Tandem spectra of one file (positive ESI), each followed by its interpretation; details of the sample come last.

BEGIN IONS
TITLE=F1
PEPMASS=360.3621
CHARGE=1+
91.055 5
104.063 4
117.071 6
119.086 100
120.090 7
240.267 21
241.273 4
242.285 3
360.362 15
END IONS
Composition C25H46N+; not identified further. Class: Benzene and substituted derivatives. (p = 0.99). tR 529 s.
Peak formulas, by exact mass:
91.055 C7H7+
117.071 C9H9+
119.086 C9H11+
240.267 C16H34N+
360.362 C25H46N+ precursor

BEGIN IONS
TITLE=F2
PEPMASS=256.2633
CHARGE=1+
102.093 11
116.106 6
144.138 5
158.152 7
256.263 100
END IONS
C16H34NO+; most likely C16H33NO as [M+H]+. No structure assigned. Class: Fatty Acyls. (p = 0.92). tR 564 s.
Structure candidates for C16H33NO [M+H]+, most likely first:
N-heptylnonanamide, CCCCCCCCC(=O)NCCCCCCC 43%
N-undecylpentanamide, CCCCCCCCCCCNC(=O)CCCC 19%
N-heptyl-7-methyloctanamide, CCCCCCCNC(=O)CCCCCC(C)C 10%
N-(9-methyldecyl)pentanamide, CCCCC(=O)NCCCCCCCCC(C)C 8%
not listed 20%
Peak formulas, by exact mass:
102.093 C5H12NO+
116.106 C6H14NO+
144.138 C8H18NO+
256.263 C16H34NO+ precursor

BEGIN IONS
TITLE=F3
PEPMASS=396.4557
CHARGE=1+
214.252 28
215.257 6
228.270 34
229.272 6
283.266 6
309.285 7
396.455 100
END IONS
C27H58N+; most likely C27H58N as [M]+. No structure assigned. Class: Organonitrogen compounds. (p = 0.94). tR 620 s.
Structure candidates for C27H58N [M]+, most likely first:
dodecyl-dimethyl-tridecylazanium, CCCCCCCCCCCCC[N+](C)(C)CCCCCCCCCCCC 47%
not listed 53%
Peak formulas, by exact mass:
214.252 C14H32N+
228.270 C15H34N+
396.455 C27H58N+ precursor

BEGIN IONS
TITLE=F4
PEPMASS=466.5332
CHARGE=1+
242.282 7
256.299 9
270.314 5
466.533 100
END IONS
Composition C32H68N+; not identified further. Class: Organonitrogen compounds. (p = 0.97). tR 760 s.
Peak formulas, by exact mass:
242.282 C16H36N+
256.299 C17H38N+
270.314 C18H40N+
466.533 C32H68N+ precursor

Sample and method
Species named by the depositors: Homo sapiens
Mass spectrometer: maXis
Material: child mattress dust
Health: no asthma
Dataset: Mattress Dust
MassIVE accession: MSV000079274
